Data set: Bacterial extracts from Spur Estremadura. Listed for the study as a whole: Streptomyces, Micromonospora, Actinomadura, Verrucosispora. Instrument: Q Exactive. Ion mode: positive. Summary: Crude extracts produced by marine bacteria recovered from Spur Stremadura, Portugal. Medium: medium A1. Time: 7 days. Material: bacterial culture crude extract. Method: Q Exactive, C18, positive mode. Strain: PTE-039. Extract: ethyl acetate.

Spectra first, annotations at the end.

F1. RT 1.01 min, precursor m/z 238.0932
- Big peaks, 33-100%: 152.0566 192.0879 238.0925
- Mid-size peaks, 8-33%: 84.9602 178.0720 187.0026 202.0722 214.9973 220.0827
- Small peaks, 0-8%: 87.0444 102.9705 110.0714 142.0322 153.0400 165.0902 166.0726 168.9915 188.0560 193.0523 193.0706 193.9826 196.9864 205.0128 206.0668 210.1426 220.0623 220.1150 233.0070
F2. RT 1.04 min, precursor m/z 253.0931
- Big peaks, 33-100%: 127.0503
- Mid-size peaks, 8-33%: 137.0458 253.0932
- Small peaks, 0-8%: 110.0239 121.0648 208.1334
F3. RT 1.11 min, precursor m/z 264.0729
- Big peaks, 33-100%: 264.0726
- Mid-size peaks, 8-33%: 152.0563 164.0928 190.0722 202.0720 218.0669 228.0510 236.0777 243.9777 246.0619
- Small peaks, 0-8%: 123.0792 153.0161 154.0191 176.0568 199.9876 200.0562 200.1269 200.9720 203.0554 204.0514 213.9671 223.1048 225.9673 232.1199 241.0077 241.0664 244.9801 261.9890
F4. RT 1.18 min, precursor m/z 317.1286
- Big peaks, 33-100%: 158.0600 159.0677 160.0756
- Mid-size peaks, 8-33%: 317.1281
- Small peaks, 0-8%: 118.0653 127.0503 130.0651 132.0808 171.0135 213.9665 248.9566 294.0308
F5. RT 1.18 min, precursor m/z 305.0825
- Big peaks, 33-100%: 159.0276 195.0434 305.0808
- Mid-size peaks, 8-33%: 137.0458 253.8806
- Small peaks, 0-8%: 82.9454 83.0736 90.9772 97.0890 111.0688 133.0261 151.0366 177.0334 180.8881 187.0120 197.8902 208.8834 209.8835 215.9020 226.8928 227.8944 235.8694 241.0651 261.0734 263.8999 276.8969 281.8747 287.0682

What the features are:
F1 (238.0932): Ion C9H12N5O3+, likely [M+H]+ of C9H11N5O3; structure open.
Peaks:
152.0566 = C5H6N5O+ (loss of C4H6O2)
178.0720 = C7H8N5O+ (loss of C2H4O2)
192.0879 = C8H10N5O+ (loss of CH2O2)
202.0722 = C9H8N5O+ (loss of 2 H2O)
220.0827 = C9H10N5O2+ (loss of H2O)
238.0925 = C9H12N5O3+ precursor
F2 (253.0931): The ion is C10H13N4O4+. Confidence 1.00.
Peaks:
127.0503 = C5H7N2O2+
137.0458 = C5H5N4O+
253.0932 = C10H13N4O4+ precursor
F3 (264.0729): The ion is C10H10N5O4+.
Peaks:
152.0563 = C5H6N5O+
153.0161 = C5H3N3O3+•
164.0928 = C7H10N5+ (loss of C3O4)
176.0568 = C7H6N5O+ (loss of C3H4O3)
190.0722 = C8H8N5O+ (loss of C2H2O3)
200.0562 = C9H6N5O+ (loss of CH2O2 + H2O)
202.0720 = C9H8N5O+ (loss of CH2O3)
203.0554 = C9H7N4O2+ (loss of CH3NO2)
204.0514 = C8H6N5O2+ (loss of C2H4O2)
218.0669 = C9H8N5O2+ (loss of CH2O2)
228.0510 = C10H6N5O2+ (loss of 2 H2O)
236.0777 = C9H10N5O3+ (loss of CO)
246.0619 = C10H8N5O3+ (loss of H2O)
264.0726 = C10H10N5O4+ precursor
F4 (317.1286): The ion is C20H17N2O2+.
Ranked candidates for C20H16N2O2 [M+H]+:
Oc1ccc2ccccc2c1NNc1c(O)ccc2ccccc12 (in silico) (0.13)
5-[2-(8-hydroxyquinolin-5-yl)ethyl]quinolin-8-ol, Oc1ccc(CCc2ccc(O)c3ncccc23)c2cccnc12 (0.09)
other (0.78)
Peaks:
118.0653 = C8H8N+
130.0651 = C9H8N+
132.0808 = C9H10N+
158.0600 = C10H8NO+
159.0677 = C10H9NO+•
160.0756 = C10H10NO+
317.1281 = C20H17N2O2+ precursor
F5 (305.0825): Unassigned.
